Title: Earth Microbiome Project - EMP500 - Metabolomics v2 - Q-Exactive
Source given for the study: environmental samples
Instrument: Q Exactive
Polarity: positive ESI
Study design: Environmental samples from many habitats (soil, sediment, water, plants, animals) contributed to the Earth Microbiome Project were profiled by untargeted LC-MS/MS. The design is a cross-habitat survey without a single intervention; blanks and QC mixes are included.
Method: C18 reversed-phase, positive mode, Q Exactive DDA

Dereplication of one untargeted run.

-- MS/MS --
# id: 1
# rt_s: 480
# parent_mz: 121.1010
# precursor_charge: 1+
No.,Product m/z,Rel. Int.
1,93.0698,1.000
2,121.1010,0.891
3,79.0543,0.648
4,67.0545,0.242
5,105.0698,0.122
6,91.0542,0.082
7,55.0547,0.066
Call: The ion is C9H13+. Estimated probability 1.00.
Fragment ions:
  55.0547 C4H7+ (loss of C5H6)
  67.0545 C5H7+ (loss of C4H6)
  79.0543 C6H7+ (loss of C3H6)
  91.0542 C7H7+ (loss of C2H6)
  93.0698 C7H9+ (loss of C2H4)
  105.0698 C8H9+ (loss of CH4)

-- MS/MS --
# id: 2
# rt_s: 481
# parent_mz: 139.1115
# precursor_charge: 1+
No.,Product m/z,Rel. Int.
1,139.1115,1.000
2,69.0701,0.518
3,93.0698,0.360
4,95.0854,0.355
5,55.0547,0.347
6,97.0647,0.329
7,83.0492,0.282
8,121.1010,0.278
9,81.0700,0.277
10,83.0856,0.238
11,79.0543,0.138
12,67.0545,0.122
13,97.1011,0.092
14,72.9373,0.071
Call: The ion is C9H15O+. May be an in-source fragment. Estimated probability 1.00.
Fragment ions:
  55.0547 C4H7+ (loss of C5H8O)
  67.0545 C5H7+ (loss of C4H8O)
  69.0701 C5H9+ (loss of C4H6O)
  79.0543 C6H7+ (loss of C3H8O)
  81.0700 C6H9+ (loss of C3H6O)
  83.0492 C5H7O+ (loss of C4H8)
  83.0856 C6H11+ (loss of C3H4O)
  93.0698 C7H9+ (loss of C2H6O)
  95.0854 C7H11+ (loss of C2H4O)
  97.0647 C6H9O+ (loss of C3H6)
  97.1011 C7H13+ (loss of C2H2O)
  139.1115 precursor

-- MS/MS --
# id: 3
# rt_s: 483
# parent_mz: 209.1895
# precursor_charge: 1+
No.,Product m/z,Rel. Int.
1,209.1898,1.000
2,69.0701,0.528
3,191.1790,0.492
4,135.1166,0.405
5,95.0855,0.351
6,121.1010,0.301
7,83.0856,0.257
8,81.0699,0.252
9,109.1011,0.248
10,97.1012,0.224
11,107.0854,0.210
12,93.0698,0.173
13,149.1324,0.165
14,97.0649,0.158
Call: The ion is C14H25O+. Likely class: Fatty Acyls. Estimated probability 1.00.
Fragment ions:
  69.0701 C5H9+
  81.0699 C6H9+
  83.0856 C6H11+
  93.0698 C7H9+
  95.0855 C7H11+
  97.0649 C6H9O+
  97.1012 C7H13+
  107.0854 C8H11+
  109.1011 C8H13+
  149.1324 C11H17+ (loss of C3H8O)
  191.1790 C14H23+ (loss of H2O)
  209.1898 precursor

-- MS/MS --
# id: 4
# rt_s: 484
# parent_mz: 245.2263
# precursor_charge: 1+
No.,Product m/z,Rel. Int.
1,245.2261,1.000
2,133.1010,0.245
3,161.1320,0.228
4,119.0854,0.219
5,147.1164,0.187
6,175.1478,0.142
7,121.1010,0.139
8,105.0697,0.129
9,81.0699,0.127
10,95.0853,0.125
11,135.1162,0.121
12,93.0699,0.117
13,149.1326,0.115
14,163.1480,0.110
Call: The ion is C18H29+. Estimated probability 1.00.
Fragment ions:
  81.0699 C6H9+
  93.0699 C7H9+
  95.0853 C7H11+
  105.0697 C8H9+
  119.0854 C9H11+
  133.1010 C10H13+
  147.1164 C11H15+ (loss of C7H14)
  149.1326 C11H17+ (loss of C7H12)
  161.1320 C12H17+ (loss of C6H12)
  163.1480 C12H19+ (loss of C6H10)
  175.1478 C13H19+ (loss of C5H10)
  245.2261 precursor

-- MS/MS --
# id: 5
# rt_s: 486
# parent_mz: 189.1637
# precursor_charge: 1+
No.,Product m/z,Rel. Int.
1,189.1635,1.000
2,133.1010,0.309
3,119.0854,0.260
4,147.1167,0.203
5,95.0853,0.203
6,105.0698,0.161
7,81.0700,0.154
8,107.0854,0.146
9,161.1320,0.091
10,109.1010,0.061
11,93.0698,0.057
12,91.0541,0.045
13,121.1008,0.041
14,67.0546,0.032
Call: The ion is C14H21+. May be an in-source fragment. Estimated probability 1.00.
Fragment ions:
  67.0546 C5H7+
  81.0700 C6H9+
  91.0541 C7H7+ (loss of C7H14)
  93.0698 C7H9+ (loss of C7H12)
  95.0853 C7H11+ (loss of C7H10)
  105.0698 C8H9+ (loss of C6H12)
  107.0854 C8H11+ (loss of C6H10)
  109.1010 C8H13+ (loss of C6H8)
  119.0854 C9H11+ (loss of C5H10)
  133.1010 C10H13+ (loss of C4H8)
  147.1167 C11H15+ (loss of C3H6)
  161.1320 C12H17+ (loss of C2H4)
  189.1635 precursor

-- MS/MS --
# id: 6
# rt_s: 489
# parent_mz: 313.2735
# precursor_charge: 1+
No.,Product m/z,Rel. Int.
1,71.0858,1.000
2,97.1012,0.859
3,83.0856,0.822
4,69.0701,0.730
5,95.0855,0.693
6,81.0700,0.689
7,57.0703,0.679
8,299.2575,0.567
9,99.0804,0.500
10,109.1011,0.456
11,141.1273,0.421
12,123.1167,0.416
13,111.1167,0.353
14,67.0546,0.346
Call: The ion is C19H37O3+. Likely class: Fatty Acyls. Estimated probability 1.00.
Fragment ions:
  57.0703 C4H9+
  67.0546 C5H7+
  69.0701 C5H9+
  71.0858 C5H11+
  81.0700 C6H9+
  83.0856 C6H11+
  95.0855 C7H11+
  97.1012 C7H13+
  99.0804 C6H11O+
  109.1011 C8H13+
  111.1167 C8H15+
  123.1167 C9H15+
  141.1273 C9H17O+
  299.2575 C18H35O3+ (loss of CH2)

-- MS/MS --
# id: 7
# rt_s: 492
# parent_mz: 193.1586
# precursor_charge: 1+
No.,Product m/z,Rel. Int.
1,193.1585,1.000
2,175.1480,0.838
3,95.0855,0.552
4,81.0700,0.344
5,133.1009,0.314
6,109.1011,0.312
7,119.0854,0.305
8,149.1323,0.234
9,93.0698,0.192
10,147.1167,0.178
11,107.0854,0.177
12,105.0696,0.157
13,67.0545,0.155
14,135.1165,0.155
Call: The ion is C13H21O+. Estimated probability 1.00.
Fragment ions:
  67.0545 C5H7+
  81.0700 C6H9+
  93.0698 C7H9+
  95.0855 C7H11+ (loss of C6H10O)
  105.0696 C8H9+ (loss of C5H12O)
  107.0854 C8H11+ (loss of C5H10O)
  109.1011 C8H13+ (loss of C5H8O)
  119.0854 C9H11+ (loss of C4H10O)
  133.1009 C10H13+ (loss of C3H8O)
  147.1167 C11H15+ (loss of C2H6O)
  149.1323 C11H17+ (loss of C2H4O)
  175.1480 C13H19+ (loss of H2O)
  193.1585 precursor

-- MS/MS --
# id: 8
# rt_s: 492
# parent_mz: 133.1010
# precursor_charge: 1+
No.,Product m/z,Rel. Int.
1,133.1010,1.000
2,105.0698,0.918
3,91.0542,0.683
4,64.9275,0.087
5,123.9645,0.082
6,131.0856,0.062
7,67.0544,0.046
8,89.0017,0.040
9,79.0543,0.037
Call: The ion is C10H13+. Estimated probability 1.00.
Fragment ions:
  67.0544 C5H7+ (loss of C5H6)
  79.0543 C6H7+ (loss of C4H6)
  91.0542 C7H7+ (loss of C3H6)
  105.0698 C8H9+ (loss of C2H4)
  133.1010 precursor

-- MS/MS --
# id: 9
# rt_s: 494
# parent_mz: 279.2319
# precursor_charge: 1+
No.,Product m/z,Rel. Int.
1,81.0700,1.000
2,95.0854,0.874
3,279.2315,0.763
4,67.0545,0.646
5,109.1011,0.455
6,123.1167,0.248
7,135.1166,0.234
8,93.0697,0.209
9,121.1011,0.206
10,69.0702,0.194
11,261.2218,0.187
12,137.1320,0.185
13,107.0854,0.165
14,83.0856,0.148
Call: The ion is C18H31O2+. Estimated probability 1.00.
Fragment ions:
  67.0545 C5H7+
  69.0702 C5H9+
  81.0700 C6H9+
  83.0856 C6H11+
  93.0697 C7H9+
  95.0854 C7H11+
  107.0854 C8H11+
  109.1011 C8H13+
  123.1167 C9H15+
  137.1320 C10H17+
  261.2218 C18H29O+ (loss of H2O)
  279.2315 precursor

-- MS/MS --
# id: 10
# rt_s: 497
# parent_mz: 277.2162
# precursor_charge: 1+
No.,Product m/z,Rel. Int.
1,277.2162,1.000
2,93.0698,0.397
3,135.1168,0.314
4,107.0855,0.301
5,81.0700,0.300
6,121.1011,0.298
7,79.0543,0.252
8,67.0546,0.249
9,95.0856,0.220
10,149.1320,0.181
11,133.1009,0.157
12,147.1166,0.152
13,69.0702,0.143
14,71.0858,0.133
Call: The ion is C18H29O2+. May be an in-source fragment. Estimated probability 1.00.
Fragment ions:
  67.0546 C5H7+
  69.0702 C5H9+
  71.0858 C5H11+
  79.0543 C6H7+
  81.0700 C6H9+
  93.0698 C7H9+
  95.0856 C7H11+
  107.0855 C8H11+
  133.1009 C10H13+
  147.1166 C11H15+
  149.1320 C11H17+
  277.2162 precursor

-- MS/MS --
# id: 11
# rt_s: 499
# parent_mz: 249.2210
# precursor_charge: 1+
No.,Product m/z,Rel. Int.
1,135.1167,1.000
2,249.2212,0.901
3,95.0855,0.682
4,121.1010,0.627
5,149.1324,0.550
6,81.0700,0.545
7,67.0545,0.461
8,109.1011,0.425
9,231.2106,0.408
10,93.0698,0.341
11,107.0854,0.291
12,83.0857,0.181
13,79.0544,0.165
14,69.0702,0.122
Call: The ion is C17H29O+. Estimated probability 1.00.
Fragment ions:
  67.0545 C5H7+
  69.0702 C5H9+
  79.0544 C6H7+
  81.0700 C6H9+
  83.0857 C6H11+
  93.0698 C7H9+
  95.0855 C7H11+
  107.0854 C8H11+
  109.1011 C8H13+
  149.1324 C11H17+
  231.2106 C17H27+ (loss of H2O)
  249.2212 precursor

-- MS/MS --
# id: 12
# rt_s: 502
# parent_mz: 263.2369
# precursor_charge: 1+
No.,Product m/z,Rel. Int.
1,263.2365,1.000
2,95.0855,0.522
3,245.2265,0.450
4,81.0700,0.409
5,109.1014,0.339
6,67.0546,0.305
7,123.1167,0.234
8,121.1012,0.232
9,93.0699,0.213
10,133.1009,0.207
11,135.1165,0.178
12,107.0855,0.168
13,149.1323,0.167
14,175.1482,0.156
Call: The ion is C18H31O+. Likely class: Fatty Acyls. Estimated probability 1.00.
Fragment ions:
  67.0546 C5H7+
  81.0700 C6H9+
  93.0699 C7H9+
  95.0855 C7H11+
  107.0855 C8H11+
  109.1014 C8H13+
  123.1167 C9H15+
  133.1009 C10H13+
  149.1323 C11H17+
  175.1482 C13H19+ (loss of C5H12O)
  245.2265 C18H29+ (loss of H2O)
  263.2365 precursor

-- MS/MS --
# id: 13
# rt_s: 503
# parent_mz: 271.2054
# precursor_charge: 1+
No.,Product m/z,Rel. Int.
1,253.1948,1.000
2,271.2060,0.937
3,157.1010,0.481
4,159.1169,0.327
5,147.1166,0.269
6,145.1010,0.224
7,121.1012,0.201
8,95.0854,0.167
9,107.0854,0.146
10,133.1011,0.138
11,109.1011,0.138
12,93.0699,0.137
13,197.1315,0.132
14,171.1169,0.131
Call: The ion is C19H27O+. Likely class: Steroids and steroid derivatives. Estimated probability 1.00.
Fragment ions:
  93.0699 C7H9+
  95.0854 C7H11+
  107.0854 C8H11+
  109.1011 C8H13+
  133.1011 C10H13+
  145.1010 C11H13+
  147.1166 C11H15+
  157.1010 C12H13+
  159.1169 C12H15+
  171.1169 C13H15+
  197.1315 C15H17+ (loss of C4H10O)
  253.1948 C19H25+ (loss of H2O)
  271.2060 precursor

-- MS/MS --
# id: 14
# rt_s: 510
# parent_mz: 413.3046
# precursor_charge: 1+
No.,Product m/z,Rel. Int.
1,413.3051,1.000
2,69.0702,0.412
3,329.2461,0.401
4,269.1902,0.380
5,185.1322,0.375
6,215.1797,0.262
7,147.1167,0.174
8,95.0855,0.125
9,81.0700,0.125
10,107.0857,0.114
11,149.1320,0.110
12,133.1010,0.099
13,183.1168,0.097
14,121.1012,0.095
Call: The ion is C27H41O3+. Estimated probability 1.00.
Fragment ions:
  69.0702 C5H9+
  81.0700 C6H9+
  95.0855 C7H11+
  107.0857 C8H11+
  133.1010 C10H13+
  147.1167 C11H15+
  149.1320 C11H17+
  183.1168 C14H15+
  185.1322 C14H17+
  215.1797 C16H23+
  269.1902 C19H25O+
  413.3051 precursor
Structure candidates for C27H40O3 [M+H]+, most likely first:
  CC1CCC2(OC1)OC1CC3C4CC(=O)C5CC=CCC5(C)C4CCC3(C)C1C2C 15%
  CC1CCC2(OC1)OC1CC3C4CCC5CC=CCC5(C)C4CC(=O)C3(C)C1C2C 14%
  CC1CCC2(OC1)OC1CC3C4CCC5CC(=O)CCC5(C)C4C=CC3(C)C1C2C (in silico) 5%
  none of these 66%

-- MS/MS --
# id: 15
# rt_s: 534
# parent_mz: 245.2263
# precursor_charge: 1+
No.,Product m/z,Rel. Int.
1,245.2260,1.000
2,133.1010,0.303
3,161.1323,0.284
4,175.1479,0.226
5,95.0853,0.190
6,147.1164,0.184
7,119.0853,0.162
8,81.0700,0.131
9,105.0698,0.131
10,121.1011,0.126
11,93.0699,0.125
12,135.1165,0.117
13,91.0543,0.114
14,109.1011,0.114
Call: The ion is C18H29+. Estimated probability 1.00.
Fragment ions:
  81.0700 C6H9+
  91.0543 C7H7+
  93.0699 C7H9+
  95.0853 C7H11+
  105.0698 C8H9+
  109.1011 C8H13+
  119.0853 C9H11+
  133.1010 C10H13+
  147.1164 C11H15+ (loss of C7H14)
  161.1323 C12H17+ (loss of C6H12)
  175.1479 C13H19+ (loss of C5H10)
  245.2260 precursor

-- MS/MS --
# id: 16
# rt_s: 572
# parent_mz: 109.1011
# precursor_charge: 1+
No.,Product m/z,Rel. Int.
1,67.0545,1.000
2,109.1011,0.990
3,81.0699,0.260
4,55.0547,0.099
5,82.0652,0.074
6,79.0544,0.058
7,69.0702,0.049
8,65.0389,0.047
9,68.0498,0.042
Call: The ion is C8H13+. Estimated probability 1.00.
Fragment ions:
  55.0547 C4H7+ (loss of C4H6)
  65.0389 C5H5+ (loss of C3H8)
  67.0545 C5H7+ (loss of C3H6)
  69.0702 C5H9+ (loss of C3H4)
  79.0544 C6H7+ (loss of C2H6)
  81.0699 C6H9+ (loss of C2H4)
  109.1011 precursor

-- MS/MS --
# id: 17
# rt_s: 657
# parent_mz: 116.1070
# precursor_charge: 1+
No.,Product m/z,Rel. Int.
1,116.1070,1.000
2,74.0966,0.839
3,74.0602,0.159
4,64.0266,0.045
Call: The ion is C6H14NO+. Likely class: Carboxylic acids and derivatives. Estimated probability 1.00.
Fragment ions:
  74.0602 C3H8NO+ (loss of C3H6)
  74.0966 C4H12N+ (loss of C2H2O)
  116.1070 precursor

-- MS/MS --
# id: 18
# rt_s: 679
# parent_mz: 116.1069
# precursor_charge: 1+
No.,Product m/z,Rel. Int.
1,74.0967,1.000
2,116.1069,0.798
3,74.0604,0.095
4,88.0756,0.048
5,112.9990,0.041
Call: The ion is C6H14NO+. Likely class: Carboxylic acids and derivatives. Estimated probability 1.00.
Fragment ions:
  74.0604 C3H8NO+ (loss of C3H6)
  74.0967 C4H12N+ (loss of C2H2O)
  88.0756 C4H10NO+ (loss of C2H4)
  116.1069 precursor

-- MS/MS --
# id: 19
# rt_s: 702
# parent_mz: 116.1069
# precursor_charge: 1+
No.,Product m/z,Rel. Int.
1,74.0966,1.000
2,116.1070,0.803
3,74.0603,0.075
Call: The ion is C6H14NO+. Likely class: Carboxylic acids and derivatives. Estimated probability 1.00.
Fragment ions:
  74.0603 C3H8NO+ (loss of C3H6)
  74.0966 C4H12N+ (loss of C2H2O)
  116.1070 precursor
